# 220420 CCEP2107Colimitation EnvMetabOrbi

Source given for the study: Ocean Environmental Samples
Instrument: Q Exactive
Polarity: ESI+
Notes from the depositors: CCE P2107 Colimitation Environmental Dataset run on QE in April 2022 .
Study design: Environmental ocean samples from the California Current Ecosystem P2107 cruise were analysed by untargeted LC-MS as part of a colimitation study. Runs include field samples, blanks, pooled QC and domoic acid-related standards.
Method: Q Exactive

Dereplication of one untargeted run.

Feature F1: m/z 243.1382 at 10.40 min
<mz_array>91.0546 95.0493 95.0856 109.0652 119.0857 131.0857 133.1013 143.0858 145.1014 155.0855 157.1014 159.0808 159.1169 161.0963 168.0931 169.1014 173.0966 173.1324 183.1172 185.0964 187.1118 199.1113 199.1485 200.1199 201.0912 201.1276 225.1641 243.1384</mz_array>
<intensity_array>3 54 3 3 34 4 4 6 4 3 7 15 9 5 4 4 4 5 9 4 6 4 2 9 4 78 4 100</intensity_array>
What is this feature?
Main product ions: 201.1276 C14H17O+, 95.0493 C6H7O+. Composition C16H19O2+; not identified further.

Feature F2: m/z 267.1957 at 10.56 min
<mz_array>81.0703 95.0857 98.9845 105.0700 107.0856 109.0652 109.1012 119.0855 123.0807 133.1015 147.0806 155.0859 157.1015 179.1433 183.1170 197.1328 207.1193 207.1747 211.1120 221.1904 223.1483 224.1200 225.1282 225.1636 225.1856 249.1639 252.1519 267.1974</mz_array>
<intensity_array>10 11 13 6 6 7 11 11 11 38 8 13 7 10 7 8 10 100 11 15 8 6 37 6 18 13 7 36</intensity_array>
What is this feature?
Fragment formulas: 207.1747 C14H23O+, 133.1015 C10H13+. Composition C16H27O3+; not identified further.

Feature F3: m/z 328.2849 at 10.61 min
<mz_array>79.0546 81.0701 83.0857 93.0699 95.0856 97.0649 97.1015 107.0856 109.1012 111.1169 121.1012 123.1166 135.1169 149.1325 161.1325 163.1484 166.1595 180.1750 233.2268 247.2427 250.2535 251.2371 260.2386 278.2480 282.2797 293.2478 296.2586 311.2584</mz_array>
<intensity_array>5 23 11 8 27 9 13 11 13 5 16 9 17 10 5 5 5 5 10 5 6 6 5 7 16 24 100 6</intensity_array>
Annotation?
Assigned ions: 296.2586 C18H34NO2+, 293.2478 C19H33O2+, 95.0856 C7H11+. Ion C19H38NO3+, likely [M+H]+ of C19H37NO3; structure open.

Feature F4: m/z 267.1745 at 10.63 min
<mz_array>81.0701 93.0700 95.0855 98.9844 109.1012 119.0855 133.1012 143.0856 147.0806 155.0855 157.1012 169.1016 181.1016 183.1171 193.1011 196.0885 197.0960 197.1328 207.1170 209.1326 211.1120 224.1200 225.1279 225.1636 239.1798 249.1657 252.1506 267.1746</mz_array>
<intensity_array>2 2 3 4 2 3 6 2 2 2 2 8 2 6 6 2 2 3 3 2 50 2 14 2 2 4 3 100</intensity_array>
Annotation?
Peaks explained: 225.1279 C16H17O+, 211.1120 C15H15O+, 169.1016 C13H13+. Composition C19H23O+; not identified further.

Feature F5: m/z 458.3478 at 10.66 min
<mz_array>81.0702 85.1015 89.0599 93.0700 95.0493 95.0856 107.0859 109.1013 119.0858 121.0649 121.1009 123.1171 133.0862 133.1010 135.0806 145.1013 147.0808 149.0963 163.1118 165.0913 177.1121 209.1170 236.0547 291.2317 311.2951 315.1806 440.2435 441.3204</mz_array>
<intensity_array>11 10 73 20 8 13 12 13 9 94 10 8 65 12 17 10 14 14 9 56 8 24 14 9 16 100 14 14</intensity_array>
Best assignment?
Fragments: 315.1806 C16H27O6+, 209.1170 C12H17O3+, 165.0913 C10H13O2+, 121.0649 C8H9O+. Composition C25H48NO6+; not identified further. Likely class: Benzene and substituted derivatives.

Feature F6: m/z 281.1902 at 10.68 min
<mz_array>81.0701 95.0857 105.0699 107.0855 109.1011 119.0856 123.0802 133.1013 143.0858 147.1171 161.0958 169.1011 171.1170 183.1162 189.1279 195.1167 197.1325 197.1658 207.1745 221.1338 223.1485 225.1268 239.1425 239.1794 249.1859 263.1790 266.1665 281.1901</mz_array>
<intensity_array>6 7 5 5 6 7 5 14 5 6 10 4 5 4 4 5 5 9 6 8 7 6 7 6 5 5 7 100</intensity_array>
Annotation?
Composition C20H25O+; not identified further.

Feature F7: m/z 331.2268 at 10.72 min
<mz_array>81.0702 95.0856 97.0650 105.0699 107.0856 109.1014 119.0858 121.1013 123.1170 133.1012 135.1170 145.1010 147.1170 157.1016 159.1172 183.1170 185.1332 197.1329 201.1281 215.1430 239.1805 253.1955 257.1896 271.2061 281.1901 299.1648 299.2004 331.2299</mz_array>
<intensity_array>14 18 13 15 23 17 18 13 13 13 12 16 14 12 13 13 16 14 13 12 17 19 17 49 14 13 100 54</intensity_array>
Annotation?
No annotation.

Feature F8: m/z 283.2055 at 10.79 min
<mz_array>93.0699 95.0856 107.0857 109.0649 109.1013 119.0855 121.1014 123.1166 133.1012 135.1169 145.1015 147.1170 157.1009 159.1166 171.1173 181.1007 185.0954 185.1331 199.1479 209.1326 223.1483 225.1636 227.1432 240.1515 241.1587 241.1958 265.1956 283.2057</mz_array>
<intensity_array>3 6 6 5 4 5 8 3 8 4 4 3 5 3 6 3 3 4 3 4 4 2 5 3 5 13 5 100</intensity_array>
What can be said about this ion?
Peaks explained: 241.1958 C18H25+, 133.1012 C10H13+, 121.1014 C9H13+, 95.0856 C7H11+. Composition C20H27O+; not identified further.

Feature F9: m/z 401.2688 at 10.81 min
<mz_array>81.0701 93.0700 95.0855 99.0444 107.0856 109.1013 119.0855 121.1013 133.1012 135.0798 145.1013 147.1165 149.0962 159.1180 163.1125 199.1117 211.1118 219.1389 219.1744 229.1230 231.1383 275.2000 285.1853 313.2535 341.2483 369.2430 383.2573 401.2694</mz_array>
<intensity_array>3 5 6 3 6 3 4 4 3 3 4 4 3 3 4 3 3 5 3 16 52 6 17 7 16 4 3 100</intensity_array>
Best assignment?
Fragments: 285.1853 C19H25O2+, 231.1383 C15H19O2+, 229.1230 C15H17O2+. Composition C25H37O4+; not identified further.

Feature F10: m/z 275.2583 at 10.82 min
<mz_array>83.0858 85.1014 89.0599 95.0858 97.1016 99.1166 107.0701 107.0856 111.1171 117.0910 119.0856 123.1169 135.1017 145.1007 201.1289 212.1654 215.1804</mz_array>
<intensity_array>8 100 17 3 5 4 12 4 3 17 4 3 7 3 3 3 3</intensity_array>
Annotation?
Assigned ions: 117.0910 C6H13O2+, 107.0701 C4H11O3+, 85.1014 C6H13+, 83.0858 C6H11+. Ion C16H35O3+, likely [M+H]+ of C16H34O3; structure open.

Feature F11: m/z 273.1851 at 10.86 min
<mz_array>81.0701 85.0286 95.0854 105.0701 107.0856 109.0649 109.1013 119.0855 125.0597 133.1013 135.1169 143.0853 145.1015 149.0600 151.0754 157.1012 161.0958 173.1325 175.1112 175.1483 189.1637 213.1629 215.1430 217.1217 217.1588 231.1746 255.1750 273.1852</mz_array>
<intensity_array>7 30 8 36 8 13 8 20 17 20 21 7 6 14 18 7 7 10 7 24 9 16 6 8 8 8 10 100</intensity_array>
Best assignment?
Assigned ions: 175.1483 C13H19+, 105.0701 C8H9+, 85.0286 C4H5O2+. Composition C18H25O2+; not identified further.

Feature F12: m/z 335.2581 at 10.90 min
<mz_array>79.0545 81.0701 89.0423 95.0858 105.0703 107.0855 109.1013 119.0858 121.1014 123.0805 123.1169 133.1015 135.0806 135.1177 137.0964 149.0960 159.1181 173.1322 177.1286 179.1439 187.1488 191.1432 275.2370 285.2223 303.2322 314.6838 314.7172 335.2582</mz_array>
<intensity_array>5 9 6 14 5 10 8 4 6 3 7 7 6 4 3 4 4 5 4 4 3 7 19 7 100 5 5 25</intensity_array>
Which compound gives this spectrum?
Fragments: 303.2322 C20H31O2+, 275.2370 C19H31O+. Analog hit: a known compound | CC1=C(CCC(C)CC(=O)O)C2(C)CCCC(C)(C)C2C(=O)C1 | [M+H]+ | delta +14.0157 | +CH2. So [M+H]+ of C21H34O3. Treat the relationship as a lead only.

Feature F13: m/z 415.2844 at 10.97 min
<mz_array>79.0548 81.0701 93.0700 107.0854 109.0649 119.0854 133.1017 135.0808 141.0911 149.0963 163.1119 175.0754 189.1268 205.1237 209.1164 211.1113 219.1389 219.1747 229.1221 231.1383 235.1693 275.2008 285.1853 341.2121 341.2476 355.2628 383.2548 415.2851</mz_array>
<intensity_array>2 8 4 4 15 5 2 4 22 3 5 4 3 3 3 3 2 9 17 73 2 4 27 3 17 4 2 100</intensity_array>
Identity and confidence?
Fragments: 285.1853 C19H25O2+, 231.1383 C15H19O2+. Composition C26H39O4+; not identified further.

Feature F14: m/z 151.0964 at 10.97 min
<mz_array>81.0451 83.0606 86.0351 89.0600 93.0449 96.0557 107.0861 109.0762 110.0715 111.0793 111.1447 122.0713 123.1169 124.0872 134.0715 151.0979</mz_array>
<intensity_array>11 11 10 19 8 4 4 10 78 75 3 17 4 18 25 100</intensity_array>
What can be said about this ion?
Assigned ions: 134.0715 C7H8N3+, 110.0715 C5H8N3+. Composition C7H11N4+; not identified further.
